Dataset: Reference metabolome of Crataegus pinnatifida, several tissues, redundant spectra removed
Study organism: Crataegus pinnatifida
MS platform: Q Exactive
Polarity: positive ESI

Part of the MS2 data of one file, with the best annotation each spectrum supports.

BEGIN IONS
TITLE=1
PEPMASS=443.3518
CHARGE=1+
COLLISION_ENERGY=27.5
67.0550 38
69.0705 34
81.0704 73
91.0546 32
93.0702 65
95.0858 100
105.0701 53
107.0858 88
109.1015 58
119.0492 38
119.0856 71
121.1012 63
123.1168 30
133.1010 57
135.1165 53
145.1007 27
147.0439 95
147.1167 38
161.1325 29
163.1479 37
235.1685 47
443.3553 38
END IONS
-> Level 3: related to the [M+H-2H2O]+ ion of Protopanaxatriol, CC(C)=CCCC(C)(O)C1CCC2(C)C1C(O)CC1C3(C)CCC(O)C(C)(C)C3C(O)CC12C, with +O -CH2 (+1.9793 Da). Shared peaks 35, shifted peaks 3. Ion formula C29H47O3+. The link is tentative.
Peak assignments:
- 67.0550: C5H7+
- 69.0705: C5H9+
- 81.0704: C6H9+
- 91.0546: C7H7+
- 93.0702: C7H9+
- 95.0858: C7H11+
- 105.0701: C8H9+
- 107.0858: C8H11+
- 109.1015: C8H13+
- 119.0856: C9H11+
- 121.1012: C9H13+
- 123.1168: C9H15+
- 133.1010: C10H13+
- 135.1165: C10H15+
- 145.1007: C11H13+
- 147.1167: C11H15+
- 161.1325: C12H17+
- 163.1479: C12H19+
- 443.3553: precursor

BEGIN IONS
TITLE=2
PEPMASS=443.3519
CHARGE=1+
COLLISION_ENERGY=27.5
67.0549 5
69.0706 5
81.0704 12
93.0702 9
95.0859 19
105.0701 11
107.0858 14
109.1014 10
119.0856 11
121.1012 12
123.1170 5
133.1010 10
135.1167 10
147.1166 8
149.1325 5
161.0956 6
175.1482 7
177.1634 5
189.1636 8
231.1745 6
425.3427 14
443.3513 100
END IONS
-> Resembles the [M+H]+ spectrum of Enoxolone (CC1(C(=O)O)CCC2(C)CCC3(C)C(=C2C1)CC(=O)C1C2(C)CCC(O)C(C)(C)C2CCC13C, m/z 471.3469); the precursor differs by -CO. 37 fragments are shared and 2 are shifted. Formula C29H46O3, [M+H]+. Treat the relationship as a lead only.
Peak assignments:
- 67.0549: C5H7+
- 69.0706: C5H9+
- 81.0704: C6H9+
- 93.0702: C7H9+
- 95.0859: C7H11+
- 105.0701: C8H9+
- 107.0858: C8H11+
- 109.1014: C8H13+
- 119.0856: C9H11+
- 121.1012: C9H13+
- 123.1170: C9H15+
- 133.1010: C10H13+
- 135.1167: C10H15+
- 147.1166: C11H15+
- 149.1325: C11H17+
- 175.1482: C13H19+
- 177.1634: C13H21+
- 189.1636: C14H21+
- 425.3427: C29H45O2+ loss of H2O
- 443.3513: precursor

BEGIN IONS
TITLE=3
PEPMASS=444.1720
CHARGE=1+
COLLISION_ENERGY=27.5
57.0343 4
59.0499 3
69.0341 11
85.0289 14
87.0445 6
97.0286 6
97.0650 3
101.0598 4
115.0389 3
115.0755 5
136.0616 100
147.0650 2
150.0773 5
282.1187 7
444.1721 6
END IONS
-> C17H26N5O9+; most likely C17H25N5O9 as [M+H]+. No structure assigned. Class: Purine nucleosides. Confidence 0.94.
Structure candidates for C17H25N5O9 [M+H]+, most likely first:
- COC1C(OC2OC(CO)C(O)C(O)C2O)C(CO)OC1n1cnc2c(N)ncnc21 (in silico) 0.05
- COC1C(CO)OC(n2cnc3c(N)ncnc32)C1OC1OC(CO)C(O)C(O)C1O (in silico) 0.05
- none of these 0.90
Peak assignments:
- 57.0343: C3H5O+
- 69.0341: C4H5O+
- 85.0289: C4H5O2+
- 87.0445: C4H7O2+
- 97.0286: C5H5O2+
- 115.0755: C6H11O2+
- 136.0616: C5H6N5+
- 150.0773: C6H8N5+
- 282.1187: C10H20NO8+ loss of C7H6N4O
- 444.1721: precursor

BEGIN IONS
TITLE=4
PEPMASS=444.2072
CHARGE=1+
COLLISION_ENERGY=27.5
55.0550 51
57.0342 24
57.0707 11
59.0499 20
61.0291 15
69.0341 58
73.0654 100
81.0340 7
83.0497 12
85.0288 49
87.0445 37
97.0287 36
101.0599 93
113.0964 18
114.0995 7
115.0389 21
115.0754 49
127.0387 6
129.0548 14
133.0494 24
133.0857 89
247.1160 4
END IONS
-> C17H34NO12+; most likely C17H30O12 as [M+NH4]+. No structure assigned. Class: Fatty Acyls. Confidence 0.98.
Peak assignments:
- 55.0550: C4H7+
- 57.0342: C3H5O+
- 57.0707: C4H9+
- 59.0499: C3H7O+
- 61.0291: C2H5O2+
- 69.0341: C4H5O+
- 73.0654: C4H9O+
- 81.0340: C5H5O+
- 83.0497: C5H7O+
- 85.0288: C4H5O2+
- 87.0445: C4H7O2+
- 97.0287: C5H5O2+
- 101.0599: C5H9O2+
- 113.0964: C7H13O+
- 115.0389: C5H7O3+
- 115.0754: C6H11O2+
- 127.0387: C6H7O3+
- 129.0548: C6H9O3+
- 133.0494: C5H9O4+
- 133.0857: C6H13O3+

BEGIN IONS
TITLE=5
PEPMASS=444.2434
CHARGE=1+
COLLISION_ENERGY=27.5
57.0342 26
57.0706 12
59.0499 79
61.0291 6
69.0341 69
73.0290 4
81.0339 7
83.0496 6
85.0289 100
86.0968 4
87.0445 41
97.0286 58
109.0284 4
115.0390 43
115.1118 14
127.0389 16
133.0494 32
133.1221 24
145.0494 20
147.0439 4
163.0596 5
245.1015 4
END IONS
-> C18H38NO11+; most likely C18H34O11 as [M+NH4]+. No structure assigned. Confidence 0.99.
Peak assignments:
- 57.0342: C3H5O+
- 57.0706: C4H9+
- 59.0499: C3H7O+
- 61.0291: C2H5O2+
- 69.0341: C4H5O+
- 73.0290: C3H5O2+
- 81.0339: C5H5O+
- 83.0496: C5H7O+
- 85.0289: C4H5O2+
- 87.0445: C4H7O2+
- 97.0286: C5H5O2+
- 109.0284: C6H5O2+
- 115.0390: C5H7O3+
- 115.1118: C7H15O+
- 127.0389: C6H7O3+
- 133.0494: C5H9O4+
- 133.1221: C7H17O2+
- 145.0494: C6H9O4+
- 147.0439: C9H7O2+
- 163.0596: C6H11O5+

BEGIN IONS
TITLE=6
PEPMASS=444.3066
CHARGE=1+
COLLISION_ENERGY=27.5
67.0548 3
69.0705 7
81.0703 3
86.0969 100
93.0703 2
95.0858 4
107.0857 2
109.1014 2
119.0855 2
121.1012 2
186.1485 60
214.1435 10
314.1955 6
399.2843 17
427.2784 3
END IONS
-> C22H42N3O6+; most likely C22H38N2O6 as [M+NH4]+. No structure assigned. Class: Peptidomimetics. Confidence 0.98.
Structure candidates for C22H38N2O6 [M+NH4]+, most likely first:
- Angolide, CCC(C)C1N=C(O)C(C(C)C)OC(=O)C(C(C)CC)N=C(O)C(C(C)C)OC1=O 0.34
- CC(C)C1OC(=O)C(C(C)C)N(C)C(=O)C(C(C)C)OC(=O)C(C(C)C)N(C)C1=O 0.12
- none of these 0.54
Peak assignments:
- 69.0705: C5H9+
- 86.0969: C5H12N+
- 186.1485: C10H20NO2+
- 214.1435: C11H20NO3+
- 314.1955: C16H28NO5+ loss of C6H14N2O
- 399.2843: C21H39N2O5+ loss of CH3NO

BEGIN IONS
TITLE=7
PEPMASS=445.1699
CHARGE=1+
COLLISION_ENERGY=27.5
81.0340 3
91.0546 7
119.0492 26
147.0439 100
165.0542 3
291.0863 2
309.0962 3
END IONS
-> C20H29O11+; most likely C20H28O11 as [M+H]+. No structure assigned. Confidence 1.00.
Structure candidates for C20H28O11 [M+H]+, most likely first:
- CC(O)(CO)C(O)COC1OC(COC(=O)C=Cc2ccc(O)cc2)C(O)C(O)C1O (in silico) 0.15
- none of these 0.85
Peak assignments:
- 91.0546: C7H7+
- 119.0492: C8H7O+
- 147.0439: C9H7O2+

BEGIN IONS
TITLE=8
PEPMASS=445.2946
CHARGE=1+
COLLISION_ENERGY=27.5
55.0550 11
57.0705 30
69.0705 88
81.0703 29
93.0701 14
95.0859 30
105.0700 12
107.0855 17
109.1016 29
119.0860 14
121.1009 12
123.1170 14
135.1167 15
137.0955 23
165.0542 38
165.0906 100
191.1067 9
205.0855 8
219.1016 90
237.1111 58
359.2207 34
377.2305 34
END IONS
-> C27H41O5+; most likely C27H40O5 as [M+H]+. No structure assigned. Confidence 0.92.
Structure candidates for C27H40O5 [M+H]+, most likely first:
- CCC(C)C(=O)C1=C(O)C2=C(OC(C)(C)C3CCC(C)(O)C3C2)C(C)(CC=C(C)C)C1=O 0.21
- CCC(C)C(=O)C1=C(O)C(C)=C2OC(C(C)(O)CCC=C(C)C)CC2(CC=C(C)C)C1=O 0.08
- C=C(C)C1CCC(C)(O)C1CC1=C(O)C(C)(CC=C(C)C)C(=O)C(C(=O)C(C)CC)=C1O 0.05
- none of these 0.66
Peak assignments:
- 55.0550: C4H7+
- 57.0705: C4H9+
- 69.0705: C5H9+
- 81.0703: C6H9+
- 93.0701: C7H9+
- 95.0859: C7H11+
- 105.0700: C8H9+
- 107.0855: C8H11+
- 109.1016: C8H13+
- 119.0860: C9H11+
- 121.1009: C9H13+
- 123.1170: C9H15+
- 135.1167: C10H15+
- 137.0955: C9H13O+
- 165.0542: C9H9O3+
- 165.0906: C10H13O2+
- 191.1067: C12H15O2+
- 205.0855: C12H13O3+
- 219.1016: C13H15O3+
- 359.2207: C22H31O4+ loss of C5H10O

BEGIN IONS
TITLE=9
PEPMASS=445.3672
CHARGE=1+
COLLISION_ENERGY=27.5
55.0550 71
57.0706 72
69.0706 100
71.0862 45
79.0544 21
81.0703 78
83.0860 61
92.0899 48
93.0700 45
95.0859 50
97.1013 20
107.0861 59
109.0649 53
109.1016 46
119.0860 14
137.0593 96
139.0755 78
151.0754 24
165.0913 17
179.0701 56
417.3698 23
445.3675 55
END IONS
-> The ion is C29H49O3+. Confidence 0.98.
Structure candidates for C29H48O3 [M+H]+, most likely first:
- CC(=CC(=O)c1c(C)c(O)c(C)c(C)c1O)CCCC(C)CCCC(C)CCCC(C)C 0.06
- CC(=CCC1=C(C)C(=O)C2(C)OC2(C)C1=O)CCCC(C)CCCC(C)CCCC(C)C 0.03
- Cc1c(C)c2c(c(C=O)c1O)CCC(C)(CCCC(C)CCCC(C)CCCC(C)C)O2 0.03
- Cc1cc2c(c(C)c1O)C(=O)CC(C)(CCCC(C)CCCC(C)CCCCC(C)C)O2 (in silico) 0.03
- none of these 0.85
Peak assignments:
- 55.0550: C4H7+
- 57.0706: C4H9+
- 69.0706: C5H9+
- 71.0862: C5H11+
- 79.0544: C6H7+
- 81.0703: C6H9+
- 83.0860: C6H11+
- 93.0700: C7H9+
- 95.0859: C7H11+
- 97.1013: C7H13+
- 107.0861: C8H11+
- 109.0649: C7H9O+
- 109.1016: C8H13+
- 119.0860: C9H11+
- 137.0593: C8H9O2+
- 139.0755: C8H11O2+
- 151.0754: C9H11O2+
- 165.0913: C10H13O2+
- 179.0701: C10H11O3+
- 445.3675: precursor

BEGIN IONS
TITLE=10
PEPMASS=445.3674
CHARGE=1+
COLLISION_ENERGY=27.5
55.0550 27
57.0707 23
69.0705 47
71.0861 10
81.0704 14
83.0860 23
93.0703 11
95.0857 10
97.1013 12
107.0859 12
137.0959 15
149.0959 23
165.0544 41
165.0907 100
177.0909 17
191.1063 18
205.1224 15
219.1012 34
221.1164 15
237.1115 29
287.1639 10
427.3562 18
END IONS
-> The ion is C29H49O3+. Confidence 1.00.
Peak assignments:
- 55.0550: C4H7+
- 57.0707: C4H9+
- 69.0705: C5H9+
- 71.0861: C5H11+
- 81.0704: C6H9+
- 83.0860: C6H11+
- 93.0703: C7H9+
- 95.0857: C7H11+
- 97.1013: C7H13+
- 107.0859: C8H11+
- 137.0959: C9H13O+
- 149.0959: C10H13O+
- 165.0544: C9H9O3+
- 165.0907: C10H13O2+
- 177.0909: C11H13O2+
- 191.1063: C12H15O2+
- 205.1224: C13H17O2+
- 219.1012: C13H15O3+
- 427.3562: C29H47O2+ loss of H2O

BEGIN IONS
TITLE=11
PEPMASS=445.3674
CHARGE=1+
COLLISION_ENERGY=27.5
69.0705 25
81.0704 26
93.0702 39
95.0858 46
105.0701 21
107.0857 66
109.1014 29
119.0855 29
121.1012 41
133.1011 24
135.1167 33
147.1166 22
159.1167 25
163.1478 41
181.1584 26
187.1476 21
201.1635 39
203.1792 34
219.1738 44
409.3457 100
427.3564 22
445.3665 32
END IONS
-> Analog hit: Allobetulin | CC1(C)CCC23CCC4(C)C(CCC5C6(C)CCC(O)C(C)(C)C6CCC54C)C2C1OC3 | [M+H]+ | delta +1.9793 | +O -CH2. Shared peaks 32, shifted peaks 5. Likely C29H48O3, observed as [M+H]+. The formula is firmer than the structure.
Peak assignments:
- 69.0705: C5H9+
- 81.0704: C6H9+
- 93.0702: C7H9+
- 95.0858: C7H11+
- 105.0701: C8H9+
- 107.0857: C8H11+
- 109.1014: C8H13+
- 119.0855: C9H11+
- 121.1012: C9H13+
- 133.1011: C10H13+
- 135.1167: C10H15+
- 147.1166: C11H15+
- 159.1167: C12H15+
- 163.1478: C12H19+
- 187.1476: C14H19+
- 201.1635: C15H21+
- 203.1792: C15H23+
- 219.1738: C15H23O+
- 409.3457: C29H45O+ loss of 2 H2O
- 427.3564: C29H47O2+ loss of H2O
- 445.3665: precursor

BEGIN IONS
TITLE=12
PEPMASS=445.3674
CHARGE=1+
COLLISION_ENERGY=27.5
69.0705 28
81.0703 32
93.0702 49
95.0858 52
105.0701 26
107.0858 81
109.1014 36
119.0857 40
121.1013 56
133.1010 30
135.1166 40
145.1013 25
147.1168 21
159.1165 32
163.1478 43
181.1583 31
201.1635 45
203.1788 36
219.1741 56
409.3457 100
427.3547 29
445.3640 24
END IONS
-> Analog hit: Allobetulin | CC1(C)CCC23CCC4(C)C(CCC5C6(C)CCC(O)C(C)(C)C6CCC54C)C2C1OC3 | [M+H]+ | delta +1.9793 | +O -CH2. (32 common, 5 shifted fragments) Likely C29H48O3, observed as [M+H]+. The formula is firmer than the structure.
Peak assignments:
- 69.0705: C5H9+
- 81.0703: C6H9+
- 93.0702: C7H9+
- 95.0858: C7H11+
- 105.0701: C8H9+
- 107.0858: C8H11+
- 109.1014: C8H13+
- 119.0857: C9H11+
- 121.1013: C9H13+
- 133.1010: C10H13+
- 135.1166: C10H15+
- 145.1013: C11H13+
- 147.1168: C11H15+
- 159.1165: C12H15+
- 163.1478: C12H19+
- 201.1635: C15H21+
- 203.1788: C15H23+
- 219.1741: C15H23O+
- 409.3457: C29H45O+ loss of 2 H2O
- 445.3640: precursor

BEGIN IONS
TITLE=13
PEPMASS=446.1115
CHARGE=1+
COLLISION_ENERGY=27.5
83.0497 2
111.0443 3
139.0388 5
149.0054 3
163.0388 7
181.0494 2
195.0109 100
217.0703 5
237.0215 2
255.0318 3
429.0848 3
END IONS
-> Level 4: C18H24NO10S+.
Peak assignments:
- 139.0388: C7H7O3+
- 163.0388: C9H7O3+
- 195.0109: C9H7O3S+
- 217.0703: C9H13O6+

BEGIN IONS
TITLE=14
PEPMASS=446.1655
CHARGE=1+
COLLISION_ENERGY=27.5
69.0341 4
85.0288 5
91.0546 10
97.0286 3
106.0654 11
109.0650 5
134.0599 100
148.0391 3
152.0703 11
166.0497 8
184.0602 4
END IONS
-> The ion is C19H28NO11+. Confidence 0.95.
Peak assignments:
- 69.0341: C4H5O+
- 85.0288: C4H5O2+
- 91.0546: C7H7+
- 106.0654: C7H8N+
- 109.0650: C7H9O+
- 134.0599: C8H8NO+
- 152.0703: C8H10NO2+
- 166.0497: C8H8NO3+
- 184.0602: C8H10NO4+

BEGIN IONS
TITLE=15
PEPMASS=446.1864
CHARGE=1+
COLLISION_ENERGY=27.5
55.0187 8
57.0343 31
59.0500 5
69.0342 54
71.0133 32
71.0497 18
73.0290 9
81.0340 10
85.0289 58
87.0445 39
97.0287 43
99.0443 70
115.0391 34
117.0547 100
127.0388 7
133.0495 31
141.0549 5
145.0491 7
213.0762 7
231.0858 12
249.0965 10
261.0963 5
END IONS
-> C16H32NO13+; most likely C16H28O13 as [M+NH4]+. No structure assigned. Confidence 0.97.
Peak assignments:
- 55.0187: C3H3O+
- 57.0343: C3H5O+
- 59.0500: C3H7O+
- 69.0342: C4H5O+
- 71.0133: C3H3O2+
- 71.0497: C4H7O+
- 73.0290: C3H5O2+
- 81.0340: C5H5O+
- 85.0289: C4H5O2+
- 87.0445: C4H7O2+
- 97.0287: C5H5O2+
- 99.0443: C5H7O2+
- 115.0391: C5H7O3+
- 117.0547: C5H9O3+
- 127.0388: C6H7O3+
- 133.0495: C5H9O4+
- 141.0549: C7H9O3+
- 145.0491: C6H9O4+
- 213.0762: C10H13O5+
- 231.0858: C10H15O6+
- 249.0965: C10H17O7+ loss of C6H15NO6

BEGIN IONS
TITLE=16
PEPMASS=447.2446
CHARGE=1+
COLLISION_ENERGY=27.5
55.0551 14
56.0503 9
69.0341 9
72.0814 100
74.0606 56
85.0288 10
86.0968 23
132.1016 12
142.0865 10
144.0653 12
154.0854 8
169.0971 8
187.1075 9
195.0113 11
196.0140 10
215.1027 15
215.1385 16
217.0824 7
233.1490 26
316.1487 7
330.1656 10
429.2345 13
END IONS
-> C19H35N4O8+; most likely C19H34N4O8 as [M+H]+. No structure assigned. Confidence 0.98.
Peak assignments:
- 55.0551: C4H7+
- 56.0503: C3H6N+
- 69.0341: C4H5O+
- 72.0814: C4H10N+
- 74.0606: C3H8NO+
- 85.0288: C4H5O2+
- 86.0968: C5H12N+
- 132.1016: C6H14NO2+
- 142.0865: C7H12NO2+
- 144.0653: C6H10NO3+
- 169.0971: C8H13N2O2+
- 187.1075: C8H15N2O3+
- 215.1027: C9H15N2O4+
- 215.1385: C10H19N2O3+
- 217.0824: C8H13N2O5+
- 233.1490: C10H21N2O4+
- 330.1656: C14H24N3O6+ loss of C5H11NO2
- 429.2345: C19H33N4O7+ loss of H2O

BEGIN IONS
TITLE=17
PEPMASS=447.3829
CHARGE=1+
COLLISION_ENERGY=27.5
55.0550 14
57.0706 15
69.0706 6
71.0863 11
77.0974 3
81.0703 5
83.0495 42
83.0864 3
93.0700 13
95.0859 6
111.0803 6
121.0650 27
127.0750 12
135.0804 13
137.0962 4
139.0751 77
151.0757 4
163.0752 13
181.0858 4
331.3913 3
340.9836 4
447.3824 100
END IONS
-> C29H51O3+; most likely C29H50O3 as [M+H]+. No structure assigned. Confidence 0.84.
Structure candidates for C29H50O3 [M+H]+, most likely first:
- CC1=C(C)C(=O)C2(CCC(C)CCCC(C)CCCC(C)CCCC(C)C)OC2(C)C1=O 0.11
- Tocopherylquinone, CC1=C(C)C(=O)C(CCC(C)(O)CCCC(C)CCCC(C)CCCC(C)C)=C(C)C1=O 0.08
- CC1=C(C)C2=C(CCC(C)(CCCC(C)CCCC(C)CCCC(C)C)O2)C(C)(O)C1=O 0.05
- none of these 0.76
Peak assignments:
- 55.0550: C4H7+
- 57.0706: C4H9+
- 69.0706: C5H9+
- 71.0863: C5H11+
- 81.0703: C6H9+
- 83.0495: C5H7O+
- 83.0864: C6H11+
- 93.0700: C7H9+
- 95.0859: C7H11+
- 111.0803: C7H11O+
- 121.0650: C8H9O+
- 127.0750: C7H11O2+
- 135.0804: C9H11O+
- 137.0962: C9H13O+
- 139.0751: C8H11O2+
- 151.0757: C9H11O2+
- 163.0752: C10H11O2+
- 181.0858: C10H13O3+
- 447.3824: precursor

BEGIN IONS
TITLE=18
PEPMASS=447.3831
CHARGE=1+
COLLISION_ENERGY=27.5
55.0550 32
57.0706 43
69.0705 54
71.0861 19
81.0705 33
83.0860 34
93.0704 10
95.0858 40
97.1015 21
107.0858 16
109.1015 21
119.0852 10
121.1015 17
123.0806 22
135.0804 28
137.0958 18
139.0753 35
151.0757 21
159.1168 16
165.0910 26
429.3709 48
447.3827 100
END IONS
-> The ion is C29H51O3+. Confidence 1.00.
Peak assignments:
- 55.0550: C4H7+
- 57.0706: C4H9+
- 69.0705: C5H9+
- 71.0861: C5H11+
- 81.0705: C6H9+
- 83.0860: C6H11+
- 93.0704: C7H9+
- 95.0858: C7H11+
- 97.1015: C7H13+
- 107.0858: C8H11+
- 109.1015: C8H13+
- 119.0852: C9H11+
- 121.1015: C9H13+
- 123.0806: C8H11O+
- 135.0804: C9H11O+
- 137.0958: C9H13O+
- 139.0753: C8H11O2+
- 151.0757: C9H11O2+
- 159.1168: C12H15+
- 165.0910: C10H13O2+
- 447.3827: precursor

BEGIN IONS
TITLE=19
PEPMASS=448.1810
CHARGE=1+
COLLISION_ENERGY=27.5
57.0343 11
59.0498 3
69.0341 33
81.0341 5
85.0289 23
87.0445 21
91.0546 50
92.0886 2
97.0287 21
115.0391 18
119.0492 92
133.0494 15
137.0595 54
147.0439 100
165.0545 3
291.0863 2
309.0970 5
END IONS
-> C19H30NO11+; most likely C19H26O11 as [M+NH4]+. No structure assigned. Confidence 0.89.
Peak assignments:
- 57.0343: C3H5O+
- 69.0341: C4H5O+
- 81.0341: C5H5O+
- 85.0289: C4H5O2+
- 87.0445: C4H7O2+
- 91.0546: C7H7+
- 97.0287: C5H5O2+
- 115.0391: C5H7O3+
- 119.0492: C8H7O+
- 133.0494: C5H9O4+
- 137.0595: C8H9O2+
- 147.0439: C9H7O2+

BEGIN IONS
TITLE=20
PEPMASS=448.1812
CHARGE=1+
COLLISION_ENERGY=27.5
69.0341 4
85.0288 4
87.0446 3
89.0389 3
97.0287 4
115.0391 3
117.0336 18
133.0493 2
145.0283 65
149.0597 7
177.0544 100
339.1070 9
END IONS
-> Formula C19H26O11 ([M+NH4]+), rings plus double bonds: 7. No structure assigned.
Peak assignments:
- 69.0341: C4H5O+
- 97.0287: C5H5O2+
- 117.0336: C8H5O+
- 145.0283: C9H5O2+
- 149.0597: C9H9O2+
- 177.0544: C10H9O3+
- 339.1070: C16H19O8+ loss of C3H11NO3

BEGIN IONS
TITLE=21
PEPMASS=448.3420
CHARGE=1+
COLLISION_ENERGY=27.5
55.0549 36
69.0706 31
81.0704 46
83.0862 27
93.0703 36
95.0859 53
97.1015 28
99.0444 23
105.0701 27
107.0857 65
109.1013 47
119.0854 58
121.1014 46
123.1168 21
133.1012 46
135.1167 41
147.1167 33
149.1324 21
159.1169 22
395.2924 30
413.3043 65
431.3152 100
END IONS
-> The ion is C27H46NO4+. Confidence 0.99.
Peak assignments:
- 55.0549: C4H7+
- 69.0706: C5H9+
- 81.0704: C6H9+
- 83.0862: C6H11+
- 93.0703: C7H9+
- 95.0859: C7H11+
- 97.1015: C7H13+
- 99.0444: C5H7O2+
- 105.0701: C8H9+
- 107.0857: C8H11+
- 109.1013: C8H13+
- 119.0854: C9H11+
- 121.1014: C9H13+
- 123.1168: C9H15+
- 133.1012: C10H13+
- 135.1167: C10H15+
- 147.1167: C11H15+
- 149.1324: C11H17+
- 159.1169: C12H15+
- 413.3043: C27H41O3+ loss of H2O + NH3
- 431.3152: C27H43O4+ loss of NH3

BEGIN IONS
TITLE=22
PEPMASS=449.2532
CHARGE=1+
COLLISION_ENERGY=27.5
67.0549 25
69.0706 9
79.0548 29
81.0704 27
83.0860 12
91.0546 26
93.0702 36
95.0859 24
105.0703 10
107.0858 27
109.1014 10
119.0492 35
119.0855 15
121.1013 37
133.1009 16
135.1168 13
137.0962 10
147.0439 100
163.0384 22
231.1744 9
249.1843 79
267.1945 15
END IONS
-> C25H37O7+; most likely C25H36O7 as [M+H]+. No structure assigned. Confidence 0.93.
Peak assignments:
- 67.0549: C5H7+
- 69.0706: C5H9+
- 79.0548: C6H7+
- 81.0704: C6H9+
- 83.0860: C6H11+
- 91.0546: C7H7+
- 93.0702: C7H9+
- 95.0859: C7H11+
- 105.0703: C8H9+
- 107.0858: C8H11+
- 109.1014: C8H13+
- 119.0492: C8H7O+
- 119.0855: C9H11+
- 121.1013: C9H13+
- 133.1009: C10H13+
- 135.1168: C10H15+
- 137.0962: C9H13O+
- 147.0439: C9H7O2+
- 163.0384: C9H7O3+
- 231.1744: C16H23O+
- 249.1843: C16H25O2+

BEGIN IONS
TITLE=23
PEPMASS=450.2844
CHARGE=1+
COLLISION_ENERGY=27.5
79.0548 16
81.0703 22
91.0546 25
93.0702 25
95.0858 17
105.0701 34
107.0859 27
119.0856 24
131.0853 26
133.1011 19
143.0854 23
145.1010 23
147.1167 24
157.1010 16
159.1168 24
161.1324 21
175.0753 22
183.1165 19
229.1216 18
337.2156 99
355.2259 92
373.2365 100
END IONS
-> C25H40NO6+; most likely C25H36O6 as [M+NH4]+. No structure assigned. Confidence 0.99.
Peak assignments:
- 79.0548: C6H7+
- 81.0703: C6H9+
- 91.0546: C7H7+
- 93.0702: C7H9+
- 95.0858: C7H11+
- 105.0701: C8H9+
- 107.0859: C8H11+
- 119.0856: C9H11+
- 131.0853: C10H11+
- 133.1011: C10H13+
- 143.0854: C11H11+
- 145.1010: C11H13+
- 147.1167: C11H15+
- 157.1010: C12H13+
- 159.1168: C12H15+
- 161.1324: C12H17+
- 175.0753: C11H11O2+
- 183.1165: C14H15+
- 229.1216: C15H17O2+
- 337.2156: C23H29O2+ loss of C2H11NO4
- 355.2259: C23H31O3+ loss of C2H9NO3
- 373.2365: C23H33O4+ loss of C2H7NO2

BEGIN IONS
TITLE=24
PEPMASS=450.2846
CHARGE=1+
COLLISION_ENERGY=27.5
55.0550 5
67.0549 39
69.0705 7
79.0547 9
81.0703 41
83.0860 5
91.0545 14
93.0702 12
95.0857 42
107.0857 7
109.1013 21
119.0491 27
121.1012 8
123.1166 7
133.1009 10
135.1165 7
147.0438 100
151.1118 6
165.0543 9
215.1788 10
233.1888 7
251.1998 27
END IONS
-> C25H40NO6+; most likely C25H36O6 as [M+NH4]+. No structure assigned. Confidence 0.97.
Peak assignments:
- 55.0550: C4H7+
- 67.0549: C5H7+
- 69.0705: C5H9+
- 79.0547: C6H7+
- 81.0703: C6H9+
- 83.0860: C6H11+
- 91.0545: C7H7+
- 93.0702: C7H9+
- 95.0857: C7H11+
- 107.0857: C8H11+
- 109.1013: C8H13+
- 119.0491: C8H7O+
- 121.1012: C9H13+
- 123.1166: C9H15+
- 133.1009: C10H13+
- 135.1165: C10H15+
- 147.0438: C9H7O2+
- 151.1118: C10H15O+
- 165.0543: C9H9O3+
- 215.1788: C16H23+
- 251.1998: C16H27O2+ loss of C9H13NO4

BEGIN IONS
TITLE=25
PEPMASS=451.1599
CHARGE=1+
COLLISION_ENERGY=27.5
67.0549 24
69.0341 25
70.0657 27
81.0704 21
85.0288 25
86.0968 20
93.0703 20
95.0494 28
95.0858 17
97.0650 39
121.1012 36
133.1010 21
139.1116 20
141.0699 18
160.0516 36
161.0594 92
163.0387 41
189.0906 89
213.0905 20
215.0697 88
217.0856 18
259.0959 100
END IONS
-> C22H27O10+ fits the precursor and fragments; [M+H]+ of C22H26O10. Structure not assigned.
Peak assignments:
- 67.0549: C5H7+
- 69.0341: C4H5O+
- 81.0704: C6H9+
- 85.0288: C4H5O2+
- 93.0703: C7H9+
- 95.0494: C6H7O+
- 95.0858: C7H11+
- 97.0650: C6H9O+
- 121.1012: C9H13+
- 133.1010: C10H13+
- 139.1116: C9H15O+
- 141.0699: C11H9+
- 160.0516: C10H8O2+•
- 161.0594: C10H9O2+
- 163.0387: C9H7O3+
- 189.0906: C12H13O2+
- 213.0905: C14H13O2+
- 215.0697: C13H11O3+
- 217.0856: C13H13O3+
- 259.0959: C15H15O4+ loss of C7H12O6
